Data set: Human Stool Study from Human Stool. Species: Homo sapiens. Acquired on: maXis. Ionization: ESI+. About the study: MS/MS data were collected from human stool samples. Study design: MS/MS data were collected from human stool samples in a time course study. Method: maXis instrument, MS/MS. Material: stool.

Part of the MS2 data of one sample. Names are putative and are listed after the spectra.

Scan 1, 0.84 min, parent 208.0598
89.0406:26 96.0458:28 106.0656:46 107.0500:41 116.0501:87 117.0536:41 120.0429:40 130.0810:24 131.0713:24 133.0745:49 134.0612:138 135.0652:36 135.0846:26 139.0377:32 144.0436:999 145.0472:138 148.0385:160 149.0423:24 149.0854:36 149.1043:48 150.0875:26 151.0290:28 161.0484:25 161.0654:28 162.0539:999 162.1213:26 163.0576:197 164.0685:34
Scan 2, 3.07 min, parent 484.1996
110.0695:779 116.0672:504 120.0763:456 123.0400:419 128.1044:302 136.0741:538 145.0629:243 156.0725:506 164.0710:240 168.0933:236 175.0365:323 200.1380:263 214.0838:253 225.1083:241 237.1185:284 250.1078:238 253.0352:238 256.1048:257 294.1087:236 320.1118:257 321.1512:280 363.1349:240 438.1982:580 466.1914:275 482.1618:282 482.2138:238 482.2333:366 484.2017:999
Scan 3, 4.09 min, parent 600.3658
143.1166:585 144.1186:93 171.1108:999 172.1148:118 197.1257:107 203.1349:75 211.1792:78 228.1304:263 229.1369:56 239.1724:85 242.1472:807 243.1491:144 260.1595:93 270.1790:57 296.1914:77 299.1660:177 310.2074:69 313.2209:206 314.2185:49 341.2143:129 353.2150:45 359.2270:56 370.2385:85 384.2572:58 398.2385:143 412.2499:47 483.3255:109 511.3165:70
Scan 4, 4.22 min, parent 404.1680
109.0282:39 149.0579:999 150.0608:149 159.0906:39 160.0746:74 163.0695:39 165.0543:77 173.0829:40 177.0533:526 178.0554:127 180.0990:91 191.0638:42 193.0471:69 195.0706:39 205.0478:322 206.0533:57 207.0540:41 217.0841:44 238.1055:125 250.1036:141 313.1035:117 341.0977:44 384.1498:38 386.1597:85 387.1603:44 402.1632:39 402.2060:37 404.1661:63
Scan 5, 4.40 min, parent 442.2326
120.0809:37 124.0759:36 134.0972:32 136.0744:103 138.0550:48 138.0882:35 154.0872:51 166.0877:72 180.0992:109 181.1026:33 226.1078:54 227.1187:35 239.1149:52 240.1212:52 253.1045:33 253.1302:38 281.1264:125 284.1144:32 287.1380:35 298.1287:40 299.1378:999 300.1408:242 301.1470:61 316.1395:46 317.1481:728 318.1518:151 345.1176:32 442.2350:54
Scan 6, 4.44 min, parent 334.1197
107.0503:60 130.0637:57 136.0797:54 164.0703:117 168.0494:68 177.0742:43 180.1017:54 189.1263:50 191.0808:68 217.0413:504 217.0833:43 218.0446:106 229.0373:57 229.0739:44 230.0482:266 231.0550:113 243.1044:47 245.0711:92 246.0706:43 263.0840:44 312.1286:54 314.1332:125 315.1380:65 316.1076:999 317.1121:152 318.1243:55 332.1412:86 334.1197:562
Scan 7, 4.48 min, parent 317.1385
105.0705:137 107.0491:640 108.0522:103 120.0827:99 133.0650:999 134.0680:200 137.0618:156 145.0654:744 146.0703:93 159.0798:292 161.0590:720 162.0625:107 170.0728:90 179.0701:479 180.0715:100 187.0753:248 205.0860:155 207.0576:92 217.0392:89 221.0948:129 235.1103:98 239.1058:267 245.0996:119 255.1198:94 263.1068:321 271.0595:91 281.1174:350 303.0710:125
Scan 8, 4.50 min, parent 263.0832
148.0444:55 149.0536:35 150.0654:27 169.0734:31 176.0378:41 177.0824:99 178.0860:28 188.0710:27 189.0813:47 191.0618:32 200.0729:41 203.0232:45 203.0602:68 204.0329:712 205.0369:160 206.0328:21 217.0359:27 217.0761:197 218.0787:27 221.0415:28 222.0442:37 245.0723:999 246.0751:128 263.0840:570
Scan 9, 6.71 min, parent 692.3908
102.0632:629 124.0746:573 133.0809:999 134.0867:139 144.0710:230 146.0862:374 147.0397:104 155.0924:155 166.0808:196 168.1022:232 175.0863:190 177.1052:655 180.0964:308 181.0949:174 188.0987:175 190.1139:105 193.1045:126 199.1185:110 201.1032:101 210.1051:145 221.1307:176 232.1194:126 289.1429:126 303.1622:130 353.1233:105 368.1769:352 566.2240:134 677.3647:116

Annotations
1 (208.0598): Likely formula C10H9NO4 ([M+H]+, ion C10H10NO4+). Class: Indoles and derivatives.
Fragment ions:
- 162.0539 C9H8NO2+ (loss of CH2O2)
- 148.0385 C8H6NO2+ (loss of C2H4O2)
- 144.0436 C9H6NO+ (loss of CH2O2 + H2O)
- 134.0612 C8H8NO+ (loss of C2H2O3)
- 120.0429 C7H6NO+ (loss of C3H4O3)
- 116.0501 C8H6N+ (loss of C2H4O4)
- 107.0500 C7H7O+
- 106.0656 C7H8N+
Possible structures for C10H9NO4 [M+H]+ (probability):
- 2-(7-hydroxy-2-oxo-1,3-dihydroindol-3-yl)acetic acid, O=C(O)CC1C(=O)Nc2c(O)cccc21 (0.14)
- 2-(6-hydroxy-2-oxo-1,3-dihydroindol-3-yl)acetic acid, O=C(O)CC1C(=O)Nc2cc(O)ccc21 (0.05)
- 2-(5-hydroxy-2-oxo-1,3-dihydroindol-3-yl)acetic acid, O=C(O)CC1C(=O)Nc2ccc(O)cc21 (in silico) (0.03)
- not listed (0.78)
2 (484.1996): Level 4: C22H23F2N9O2 | [M+H]+.
Fragment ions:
- 484.2017 precursor
- 466.1914 C22H22F2N9O+ (loss of H2O)
- 438.1982 C21H22F2N9+ (loss of CH2O2)
- 120.0763 C3H10N3O2+
- 110.0695 C5H8N3+
3 (600.3658): Likely formula C27H49N7O8 ([M+H]+, ion C27H50N7O8+).
Fragment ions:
- 511.3165 C25H43N4O7+ (loss of C2H7N3O)
- 483.3255 C23H43N6O5+
- 370.2385 C12H32N7O6+
- 314.2185 C14H28N5O3+
- 310.2074 C11H28N5O5+
- 296.1914 C10H26N5O5+
- 239.1724 C8H23N4O4+
- 228.1304 C5H18N5O5+
- 197.1257 C5H17N4O4+
4 (404.1680): Ion formula C21H26NO7+; adduct and structure open.
Fragment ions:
- 404.1661 precursor
- 386.1597 C21H24NO6+ (loss of H2O)
- 313.1035 C18H17O5+ (loss of C3H9NO2)
- 238.1055 C12H16NO4+
- 217.0841 C13H13O3+
- 205.0478 C11H9O4+
- 177.0533 C10H9O3+
- 165.0543 C9H9O3+
- 160.0746 C10H10NO+
- 149.0579 C9H9O2+
5 (442.2326): Ion formula C24H32N3O5+; adduct and structure open.
Fragment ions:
- 442.2350 precursor
- 317.1481 C17H21N2O4+
- 299.1378 C17H19N2O3+
- 281.1264 C17H17N2O2+
- 240.1212 C12H18NO4+
- 226.1078 C11H16NO4+
- 166.0877 C9H12NO2+
- 154.0872 C8H12NO2+
- 138.0550 C7H8NO2+
- 136.0744 C8H10NO+
6 (334.1197): Likely formula C16H16FN3O4 ([M+H]+, ion C16H17FN3O4+). Class: Quinolines and derivatives.
Fragment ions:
- 334.1197 precursor
- 316.1076 C16H15FN3O3+ (loss of H2O)
- 189.1263 C13H17O+
- 130.0637 C9H8N+
Possible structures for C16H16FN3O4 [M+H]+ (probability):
- O=CNCCNc1cc2c(cc1F)c(=O)c(C(=O)O)cn2C1CC1 (in silico) (0.17)
- CC1COc2c(N3CC(N)C3)c(F)cc3c(=O)c(C(=O)O)cn1c23 (0.08)
- not listed (0.75)
7 (317.1385): Likely formula C18H20O5 ([M+H]+, ion C18H21O5+). Estimated probability 0.92.
Fragment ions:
- 281.1174 C18H17O3+ (loss of 2 H2O)
- 263.1068 C18H15O2+ (loss of 3 H2O)
- 239.1058 C16H15O2+ (loss of C2H6O3)
- 235.1103 C17H15O+ (loss of CH6O4)
- 221.0948 C16H13O+ (loss of C2H8O4)
- 205.0860 C12H13O3+
- 187.0753 C12H11O2+
- 179.0701 C10H11O3+
- 161.0590 C10H9O2+
- 159.0798 C11H11O+
- 145.0654 C10H9O+
- 133.0650 C9H9O+
- 107.0491 C7H7O+
- 105.0705 C8H9+
8 (263.0832): Likely formula C13H11FN2O3 ([M+H]+, ion C13H12FN2O3+). Class: Quinolines and derivatives.
Fragment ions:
- 263.0840 precursor
- 245.0723 C13H10FN2O2+ (loss of H2O)
- 217.0761 C12H10FN2O+ (loss of CH2O2)
- 203.0602 C11H8FN2O+ (loss of C2H4O2)
- 189.0813 C11H10FN2+ (loss of C2H2O3)
- 177.0824 C10H10FN2+ (loss of C3H2O3)
Possible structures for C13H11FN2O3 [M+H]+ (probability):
- Nc1cc2c(cc1F)c(=O)c(C(=O)O)cn2C1CC1 (0.38)
- not listed (0.62)
9 (692.3908): Formula C41H47F2N7O ([M+H]+), rings plus double bonds: 21. No structure assigned.
Fragment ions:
- 232.1194 C11H14N5O+
- 201.1032 C12H13N2O+
- 193.1045 C12H14FO+
- 190.1139 C8H14F2N3+
- 188.0987 C8H12F2N3+
- 180.0964 C6H12F2N3O+
- 175.0863 C10H11N2O+
- 155.0924 C6H11N4O+
- 133.0809 C7H11F2+
- 124.0746 C7H10NO+
